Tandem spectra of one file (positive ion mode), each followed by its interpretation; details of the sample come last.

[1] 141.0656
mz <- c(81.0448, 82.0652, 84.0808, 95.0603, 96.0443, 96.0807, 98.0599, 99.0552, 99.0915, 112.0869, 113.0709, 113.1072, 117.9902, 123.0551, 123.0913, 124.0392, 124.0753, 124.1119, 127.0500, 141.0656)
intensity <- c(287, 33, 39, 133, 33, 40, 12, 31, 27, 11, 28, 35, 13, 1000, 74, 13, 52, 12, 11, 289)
annotation <- c("C4H5N2+ loss of C2H4O2", NA, NA, "C5H7N2+ loss of CH2O2", NA, NA, NA, NA, NA, NA, NA, NA, NA, "C6H7N2O+ loss of H2O", NA, NA, NA, NA, NA, "C6H9N2O2+ precursor")
Interpretation: Ion formula C6H9N2O2+; adduct and structure open. (p = 1.00). RT 0.4 min.

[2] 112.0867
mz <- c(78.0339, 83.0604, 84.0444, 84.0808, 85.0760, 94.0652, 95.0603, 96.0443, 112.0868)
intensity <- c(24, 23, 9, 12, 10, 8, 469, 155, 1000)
annotation <- c(NA, "C4H7N2+ loss of CH3N", NA, NA, NA, NA, "C5H7N2+ loss of NH3", NA, "C5H10N3+ precursor")
Interpretation: [M+H]+ of C5H9N3: Histamine, NCCc1c[nH]cn1. Class: Organonitrogen compounds. (p = 0.93). RT 0.4 min.
Candidates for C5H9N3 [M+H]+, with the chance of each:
Histamine, NCCc1c[nH]cn1: 93%
not listed: 7%

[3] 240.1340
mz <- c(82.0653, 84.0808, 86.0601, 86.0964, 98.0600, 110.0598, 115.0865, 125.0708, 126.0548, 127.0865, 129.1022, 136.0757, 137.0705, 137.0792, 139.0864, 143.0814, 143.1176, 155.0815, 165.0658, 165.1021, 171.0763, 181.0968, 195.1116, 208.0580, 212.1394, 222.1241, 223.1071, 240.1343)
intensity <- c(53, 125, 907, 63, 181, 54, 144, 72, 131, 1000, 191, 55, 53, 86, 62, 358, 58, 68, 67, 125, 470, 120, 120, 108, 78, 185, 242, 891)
annotation <- c("C5H8N+", "C5H10N+", "C4H8NO+", "C5H12N+", "C5H8NO+", "C6H8NO+", "C5H11N2O+", "C6H9N2O+", "C6H8NO2+", "C6H11N2O+", "C6H13N2O+", "C8H10NO+", "C7H9N2O+", NA, "C7H11N2O+", "C6H11N2O2+ loss of C5H7NO", "C7H15N2O+ loss of C4H3NO2", "C7H11N2O2+ loss of C4H7NO", "C8H9N2O2+ loss of C3H9NO", "C9H13N2O+ loss of C2H5NO2", "C7H11N2O3+ loss of C4H7N", "C9H13N2O2+ loss of C2H5NO", NA, NA, "C10H18N3O2+ loss of CO", "C11H16N3O2+ loss of H2O", "C11H15N2O3+ loss of NH3", "C11H18N3O3+ precursor")
Interpretation: Ion formula C11H18N3O3+; adduct and structure open. Class: Carboxylic acids and derivatives. (p = 0.97). RT 0.5 min.

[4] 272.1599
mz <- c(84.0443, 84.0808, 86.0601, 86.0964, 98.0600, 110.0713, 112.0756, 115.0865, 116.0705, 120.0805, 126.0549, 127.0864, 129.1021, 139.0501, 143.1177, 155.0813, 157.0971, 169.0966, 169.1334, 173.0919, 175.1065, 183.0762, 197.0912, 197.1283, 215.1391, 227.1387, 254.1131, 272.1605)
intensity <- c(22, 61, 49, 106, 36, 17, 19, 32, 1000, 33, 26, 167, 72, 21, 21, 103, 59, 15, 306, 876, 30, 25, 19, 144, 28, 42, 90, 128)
annotation <- c(NA, "C5H10N+", "C4H8NO+", "C5H12N+", NA, NA, NA, NA, "C5H10NO2+", NA, NA, "C6H11N2O+", "C6H13N2O+", NA, NA, "C7H11N2O2+", "C7H13N2O2+", NA, "C9H17N2O+", "C7H13N2O3+ loss of C5H9NO", NA, NA, NA, "C10H17N2O2+ loss of C2H5NO2", NA, "C11H19N2O3+ loss of CH3NO", NA, "C12H22N3O4+ precursor")
Interpretation: Likely formula C12H21N3O4 ([M+H]+, ion C12H22N3O4+). (p = 1.00). RT 0.6 min.
Candidates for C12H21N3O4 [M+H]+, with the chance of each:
Val-Gly-Pro, CC(C)C(N)C(=O)NCC(=O)N1CCCC1C(=O)O: 26%
not listed: 74%

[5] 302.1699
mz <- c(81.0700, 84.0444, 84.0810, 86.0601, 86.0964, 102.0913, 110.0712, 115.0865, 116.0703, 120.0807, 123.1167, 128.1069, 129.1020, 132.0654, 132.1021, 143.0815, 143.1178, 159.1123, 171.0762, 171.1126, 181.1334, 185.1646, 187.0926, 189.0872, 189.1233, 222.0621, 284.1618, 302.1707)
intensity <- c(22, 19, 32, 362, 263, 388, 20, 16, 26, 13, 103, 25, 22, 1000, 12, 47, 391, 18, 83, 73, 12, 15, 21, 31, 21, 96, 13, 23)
annotation <- c(NA, NA, NA, "C4H8NO+", "C5H12N+", "C5H12NO+", NA, NA, NA, NA, "C9H15+", NA, NA, "C5H10NO3+", NA, "C6H11N2O2+", "C7H15N2O+", NA, "C7H11N2O3+", "C8H15N2O2+", NA, NA, NA, NA, NA, NA, NA, "C13H24N3O5+ precursor")
Interpretation: Likely formula C13H23N3O5 ([M+H]+, ion C13H24N3O5+). Class: Carboxylic acids and derivatives. (p = 0.96). RT 0.7 min.
Candidates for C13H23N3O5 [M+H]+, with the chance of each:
CC(C)CC(NC(=O)CN)C(=O)N1CC(O)CC1C(=O)O: 27%
CCC(C)C(NC(=O)CN)C(=O)N1CC(O)CC1C(=O)O (in silico): 6%
not listed: 67%

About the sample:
Species: Homo sapiens
Mass spectrometer: Q Exactive
Study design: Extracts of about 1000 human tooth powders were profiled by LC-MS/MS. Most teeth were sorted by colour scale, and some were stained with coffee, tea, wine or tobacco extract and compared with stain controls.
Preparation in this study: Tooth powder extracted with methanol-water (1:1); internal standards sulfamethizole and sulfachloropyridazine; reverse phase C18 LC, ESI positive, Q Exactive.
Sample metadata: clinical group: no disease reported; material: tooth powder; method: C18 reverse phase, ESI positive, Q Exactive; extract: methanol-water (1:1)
Data set: phase2 1000 teeth
